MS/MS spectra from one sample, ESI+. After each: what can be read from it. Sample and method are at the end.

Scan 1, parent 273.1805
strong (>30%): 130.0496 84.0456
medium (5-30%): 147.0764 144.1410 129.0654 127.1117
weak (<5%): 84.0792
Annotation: [M+H]+ of C13H24N2O4; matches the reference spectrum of OC(=O)C(CCC(N)=O)NC(=O)CCCCCCC. Regioisomers cannot be ruled out by MS2. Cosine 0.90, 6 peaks. tR 238 s.
Peak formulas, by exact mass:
- 127.1117 C8H15O+ (*C(=O)CCCCCCC)
- 129.0654 C5H9N2O2+
- 130.0496 C5H8NO3+ (*C(CCC(N)=O)C(=O)O)
- 147.0764 C5H11N2O3+ (*NC(CCC(N)=O)C(=O)O)

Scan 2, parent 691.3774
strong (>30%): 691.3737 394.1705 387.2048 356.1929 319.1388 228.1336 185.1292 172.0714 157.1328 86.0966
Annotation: Ion C32H51N8O9+, likely [M+H]+ of C32H50N8O9; structure open. Class: Polypeptides. tR 206 s.
Peak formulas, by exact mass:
- 86.0966 C5H12N+
- 157.1328 C8H17N2O+
- 172.0714 C6H10N3O3+
- 185.1292 C9H17N2O2+
- 228.1336 C10H18N3O3+
- 356.1929 C15H26N5O5+
- 387.2048 C22H29NO5+•
- 691.3737 C32H51N8O9+ (precursor)

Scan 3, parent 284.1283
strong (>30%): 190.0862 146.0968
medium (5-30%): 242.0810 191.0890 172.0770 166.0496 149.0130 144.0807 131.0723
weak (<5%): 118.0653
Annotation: Ion C17H18NO3+, likely [M+H]+ of C17H17NO3; structure open. tR 277 s.
Peak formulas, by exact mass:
- 118.0653 C8H8N+
- 131.0723 C9H9N+•
- 144.0807 C10H10N+
- 146.0968 C10H12N+
- 166.0496 C8H8NO3+
- 190.0862 C11H12NO2+ loss of C6H6O
- 242.0810 C14H12NO3+ loss of C3H6

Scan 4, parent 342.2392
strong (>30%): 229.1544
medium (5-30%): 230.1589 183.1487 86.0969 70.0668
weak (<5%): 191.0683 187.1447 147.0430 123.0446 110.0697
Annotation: diprotin A, CCC(C)C(N)C(=O)N1CCCC1C(=O)NC(C(=O)O)C(C)CC or a close isomer (C17H31N3O4, [M+H]+). Class: Carboxylic acids and derivatives. tR 184 s.
Peak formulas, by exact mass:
- 86.0969 C5H12N+
- 183.1487 C10H19N2O+
- 187.1447 C9H19N2O2+
- 229.1544 C11H21N2O3+
Ranked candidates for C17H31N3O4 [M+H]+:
- 15% diprotin A, CCC(C)C(N)C(=O)N1CCCC1C(=O)NC(C(=O)O)C(C)CC
- 4% Leu-Pro-Ile, CCC(C)C(NC(=O)C1CCCN1C(=O)C(N)CC(C)C)C(=O)O
- 4% Ile-Pro-Leu, CCC(C)C(N)C(=O)N1CCCC1C(=O)NC(CC(C)C)C(=O)O
- 77% other

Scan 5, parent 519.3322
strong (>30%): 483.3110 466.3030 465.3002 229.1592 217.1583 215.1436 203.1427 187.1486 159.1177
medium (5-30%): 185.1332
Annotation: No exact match. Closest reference: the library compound, CC1CCC2(C(=O)O)CCC3(C)C(=CCC4C5(C)C(O)C(O)C(O)C(C)(C)C5CCC43C)C2C1(C)O ([M+H]+ 505.3524), shifted by +13.9793 (+O -H2). Formula C30H46O7, [M+H]+. Treat the relationship as a lead only. tR 260 s.
Peak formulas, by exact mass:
- 159.1177 C12H15+
- 185.1332 C14H17+
- 187.1486 C14H19+
- 203.1427 C14H19O+
- 215.1436 C15H19O+
- 217.1583 C15H21O+
- 229.1592 C16H21O+
- 465.3002 C30H41O4+ loss of 3 H2O
- 483.3110 C30H43O5+ loss of 2 H2O

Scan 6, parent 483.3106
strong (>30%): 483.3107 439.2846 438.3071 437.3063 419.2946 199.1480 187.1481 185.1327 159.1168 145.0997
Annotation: Ion formula C30H43O5+; adduct and structure open. tR 254 s.
Peak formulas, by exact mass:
- 159.1168 C12H15+
- 185.1327 C14H17+
- 187.1481 C14H19+
- 199.1480 C15H19+
- 419.2946 C29H39O2+ loss of CH2O2 + H2O
- 439.2846 C28H39O4+ loss of C2H4O
- 483.3107 C30H43O5+ (precursor)

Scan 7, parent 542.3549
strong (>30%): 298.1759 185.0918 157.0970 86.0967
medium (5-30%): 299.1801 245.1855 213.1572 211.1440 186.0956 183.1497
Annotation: Ion C26H48N5O7+, likely [M+H]+ of C26H47N5O7; structure open. Class: Polypeptides. tR 217 s.
Peak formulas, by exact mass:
- 86.0967 C5H12N+
- 157.0970 C7H13N2O2+
- 183.1497 C10H19N2O+
- 185.0918 C8H13N2O3+
- 211.1440 C11H19N2O2+
- 245.1855 C12H25N2O3+
- 298.1759 C14H24N3O4+

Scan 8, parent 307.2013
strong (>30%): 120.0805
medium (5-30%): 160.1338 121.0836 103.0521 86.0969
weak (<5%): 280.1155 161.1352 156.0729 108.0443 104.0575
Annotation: Ion C17H27N2O3+, likely [M+H]+ of C17H26N2O3; structure open. Class: Carboxylic acids and derivatives. tR 240 s.
Peak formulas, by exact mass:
- 86.0969 C5H12N+
- 120.0805 C8H10N+
- 160.1338 C8H18NO2+
Ranked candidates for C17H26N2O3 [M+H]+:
- 20% CCOC(=O)C(CC(C)C)NC(=O)C(N)Cc1ccccc1 (in silico)
- 80% other

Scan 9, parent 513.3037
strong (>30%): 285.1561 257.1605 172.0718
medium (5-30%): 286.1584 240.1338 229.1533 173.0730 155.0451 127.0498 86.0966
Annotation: Ion C23H41N6O7+, likely [M+H]+ of C23H40N6O7; structure open. Class: Polypeptides. tR 191 s.
Peak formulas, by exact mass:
- 86.0966 C5H12N+
- 127.0498 C5H7N2O2+
- 155.0451 C6H7N2O3+
- 172.0718 C6H10N3O3+
- 240.1338 C11H18N3O3+
- 257.1605 C11H21N4O3+
- 285.1561 C12H21N4O4+

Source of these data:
Sample origin: Malus domestica
Mass spectrometer: maXis
Study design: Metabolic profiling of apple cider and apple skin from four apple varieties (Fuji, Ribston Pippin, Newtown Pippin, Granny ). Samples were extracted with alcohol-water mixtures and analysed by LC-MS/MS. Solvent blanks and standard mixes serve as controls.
Material: apple cider
Strain: Granny
